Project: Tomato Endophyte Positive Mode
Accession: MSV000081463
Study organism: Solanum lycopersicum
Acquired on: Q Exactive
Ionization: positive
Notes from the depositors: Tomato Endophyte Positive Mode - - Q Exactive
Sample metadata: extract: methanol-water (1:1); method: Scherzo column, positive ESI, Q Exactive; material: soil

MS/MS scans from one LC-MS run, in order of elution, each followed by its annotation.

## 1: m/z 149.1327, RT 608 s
79.0545	39	C6H7+ loss of C5H10
81.0701	28	C6H9+ loss of C5H8
91.0544	17	C7H7+ loss of C4H10
93.0700	100	C7H9+ loss of C4H8
95.0493	7
95.0856	6	C7H11+ loss of C4H6
105.0701	8	C8H9+ loss of C3H8
107.0857	89	C8H11+ loss of C3H6
121.1013	32	C9H13+ loss of C2H4
149.1328	76	precursor
Interpretation: The ion is C11H17+.

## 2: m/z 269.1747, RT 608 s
79.0545	42	C6H7+
81.0701	100	C6H9+
91.0544	22	C7H7+
93.0700	81	C7H9+
95.0856	29	C7H11+
107.0857	45	C8H11+
121.1013	27	C9H13+
149.1328	56	C11H17+
159.1172	31	C12H15+
269.1748	62	precursor
Interpretation: The ion is C15H25O4+.

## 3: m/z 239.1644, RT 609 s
81.0712	24
91.0554	30	C7H7+
105.0701	25	C8H9+
119.0857	25	C9H11+
133.1014	28	C10H13+
147.1171	100	C11H15+ loss of C3H8O3
157.1015	26
165.1277	20	C11H17O+ loss of C3H6O2
175.1121	44	C12H15O+ loss of C2H8O2
193.1225	65	C12H17O2+ loss of C2H6O
Interpretation: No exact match. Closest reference: Methyl jasmonate, CCC=CCC1C(=O)CCC1CC(=O)OC ([M+H]+ 225.1485), shifted by +14.0157 (+CH2). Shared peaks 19, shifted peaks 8. So [M+H]+ of C14H22O3. The link is tentative.

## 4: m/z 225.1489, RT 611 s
81.0337	100	C5H5O+
81.0701	23	C6H9+
83.0494	28	C5H7O+
83.0857	38	C6H11+
91.0543	25	C7H7+
95.0492	48	C6H7O+
119.0857	20	C9H11+
157.1015	20	C12H13+ loss of CH8O3
175.1120	20	C12H15O+ loss of CH6O2
193.1225	56	C12H17O2+ loss of CH4O
Interpretation: The ion is C13H21O3+.

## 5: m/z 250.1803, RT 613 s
109.0524	14	C6H7NO+•
122.0601	4	C7H8NO+
124.0759	22	C7H10NO+
136.0759	100	C8H10NO+
137.0836	6
150.1280	14	C10H16N+
152.0708	36	C8H10NO2+ loss of C7H14
181.1099	51	C10H15NO2+•
204.1388	7	C13H18NO+ loss of C2H6O
250.1804	56	precursor
Interpretation: The ion is C15H24NO2+.

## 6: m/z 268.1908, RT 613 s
71.0496	16	C4H7O+
122.0602	19	C7H8NO+
124.0759	21	C7H10NO+
136.0759	95	C8H10NO+
140.0708	42	C7H10NO2+
150.1280	16	C10H16N+
152.0709	33	C8H10NO2+
181.1100	61	C10H15NO2+•
204.1388	11	C13H18NO+ loss of C2H8O2
250.1805	100	C15H24NO2+ loss of H2O
Interpretation: Ion C15H26NO3+, likely [M+H]+ of C15H25NO3; structure open.

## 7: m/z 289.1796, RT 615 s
83.0857	17	C6H11+
91.0543	14	C7H7+
93.0700	18	C7H9+
105.0700	11	C8H9+
119.0857	14	C9H11+
121.0649	16	C8H9O+
135.0806	16	C9H11O+
159.0806	12	C11H11O+
231.1383	37	C15H19O2+ loss of C3H6O
289.1796	100	precursor
Interpretation: The ion is C18H25O3+.

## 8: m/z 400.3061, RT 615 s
79.0545	13	C6H7+
81.0701	18	C6H9+
82.0654	21	C5H8N+
93.0700	12	C7H9+
95.0856	14	C7H11+
102.0551	89	C4H8NO2+
304.2630	11	C20H34NO+ loss of C2H8O4
352.2855	100	C21H38NO3+ loss of CH4O2
364.2853	39	C22H38NO3+ loss of 2 H2O
382.2960	78	C22H40NO4+ loss of H2O
Interpretation: Ion C22H42NO5+, likely [M+H]+ of C22H41NO5; structure open.

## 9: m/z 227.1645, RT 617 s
71.0495	100	C4H7O+
79.0545	9	C6H7+
81.0701	32	C6H9+
93.0700	18	C7H9+
95.0856	18	C7H11+
107.0856	7	C8H11+
133.1013	6	C10H13+ loss of C3H10O3
135.1169	13	C10H15+ loss of C3H8O3
149.1327	8	C11H17+ loss of C2H6O3
159.1171	11	C12H15+ loss of CH8O3
Interpretation: The ion is C13H23O3+. Class: Fatty Acyls.

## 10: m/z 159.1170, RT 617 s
79.0545	5	C6H7+ loss of C6H8
81.0701	5	C6H9+ loss of C6H6
91.0543	13	C7H7+ loss of C5H8
105.0700	13	C8H9+ loss of C4H6
117.0700	43	C9H9+ loss of C3H6
129.0701	3	C10H9+ loss of C2H6
130.0780	3
131.0857	58	C10H11+ loss of C2H4
144.0936	3
159.1171	100	precursor
Interpretation: The ion is C12H15+.

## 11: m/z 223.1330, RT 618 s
79.0545	39	C6H7+
81.0338	100	C5H5O+
81.0701	83	C6H9+
93.0700	49	C7H9+
95.0493	37	C6H7O+
95.0856	50	C7H11+
107.0493	37	C7H7O+
123.0806	47	C8H11O+
135.1169	29	C10H15+ loss of C3H4O3
159.1171	30	C12H15+ loss of CH2O2 + H2O
Interpretation: The ion is C13H19O3+.

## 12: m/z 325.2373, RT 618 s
81.0701	29	C6H9+
91.0543	21	C7H7+
93.0700	26	C7H9+
95.0857	32	C7H11+
105.0700	31	C8H9+
107.0856	22	C8H11+
119.0857	32	C9H11+
133.1014	31	C10H13+
275.2006	100	C18H27O2+ loss of CH6O2
307.2266	36	C19H31O3+ loss of H2O
Interpretation: The ion is C19H33O4+.

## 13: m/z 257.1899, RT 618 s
81.0701	30	C6H9+
95.0856	29	C7H11+
117.0699	24	C9H9+
131.0857	51	C10H11+
145.1014	100	C11H13+
157.1015	24	C12H13+
159.1171	38	C12H15+ loss of C6H10O
171.1171	27	C13H15+ loss of C5H10O
239.1797	33	C18H23+ loss of H2O
257.1915	68	precursor
Interpretation: The ion is C18H25O+.

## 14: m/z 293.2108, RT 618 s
79.0545	28	C6H7+
81.0702	29	C6H9+
93.0700	21	C7H9+
95.0857	20	C7H11+
105.0701	24	C8H9+
107.0857	61	C8H11+
133.1014	21	C10H13+
149.0964	21	C10H13O+
275.2006	100	C18H27O2+ loss of H2O
293.2108	18	precursor
Interpretation: The ion is C18H29O3+. Class: Fatty Acyls.

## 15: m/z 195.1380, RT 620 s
79.0545	22	C6H7+
81.0701	100	C6H9+
93.0700	53	C7H9+
95.0857	48	C7H11+
107.0857	21	C8H11+ loss of C4H8O2
135.1170	48	C10H15+ loss of C2H4O2
149.1328	21	C11H17+ loss of CH2O2
159.1171	18	C12H15+ loss of 2 H2O
177.1277	17	C12H17O+ loss of H2O
195.1380	17	precursor
Interpretation: The ion is C12H19O2+.

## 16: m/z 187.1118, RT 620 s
91.0543	10	C7H7+ loss of C6H8O
107.0493	19	C7H7O+ loss of C6H8
117.0700	11	C9H9+ loss of C4H6O
131.0857	11	C10H11+ loss of C3H4O
133.0649	9	C9H9O+ loss of C4H6
145.0650	54	C10H9O+ loss of C3H6
159.0807	13	C11H11O+ loss of C2H4
159.1170	10	C12H15+ loss of CO
169.1015	14	C13H13+ loss of H2O
187.1120	100	precursor
Interpretation: The ion is C13H15O+.

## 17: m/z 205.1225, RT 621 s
91.0543	26	C7H7+
95.0493	31	C6H7O+
107.0493	70	C7H7O+ loss of C6H10O
123.0806	35	C8H11O+ loss of C5H6O
145.0650	44	C10H9O+ loss of C3H8O
145.1014	35	C11H13+ loss of C2H4O2
159.1171	40	C12H15+ loss of CH2O2
169.1015	34	C13H13+ loss of 2 H2O
187.1120	100	C13H15O+ loss of H2O
205.1226	85	precursor
Interpretation: The ion is C13H17O2+.

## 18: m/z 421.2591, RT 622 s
91.0543	76	C7H7+
93.0700	92	C7H9+
105.0701	100	C8H9+
119.0857	93	C9H11+
131.0857	83	C10H11+
133.1014	83	C10H13+
145.1014	84	C11H13+
159.1171	78	C12H15+
403.2490	73	C24H35O5+ loss of H2O
421.2622	74	precursor
Interpretation: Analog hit: Bufalin | CC12CCC(O)CC1CCC1C2CCC2(C)C(c3ccc(=O)oc3)CCC12O | [M+H]+ | delta +34.0055 | +H2O2. 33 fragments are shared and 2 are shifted. That gives C24H36O6 ([M+H]+). Likely change: two hydroxyls across a double bond. The formula is firmer than the structure.

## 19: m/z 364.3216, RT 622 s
79.0545	30	C6H7+
81.0702	43	C6H9+
91.0544	10	C7H7+
93.0701	38	C7H9+
95.0857	33	C7H11+
107.0857	23	C8H11+
109.1014	12	C8H13+
121.1013	17	C9H13+
305.2474	85	C20H33O2+ loss of C3H9N
364.3217	100	precursor
Interpretation: Ion C23H42NO2+, likely [M]+ of C23H42NO2; structure open. Class: Organonitrogen compounds.

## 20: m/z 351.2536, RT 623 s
81.0701	39	C6H9+
91.0543	41	C7H7+
93.0700	62	C7H9+
105.0701	51	C8H9+
119.0857	53	C9H11+
133.1014	51	C10H13+
147.1170	56	C11H15+
161.1328	45	C12H17+
259.2058	100	C18H27O+ loss of C3H8O3
351.2543	50	precursor
Interpretation: The ion is C21H35O4+.
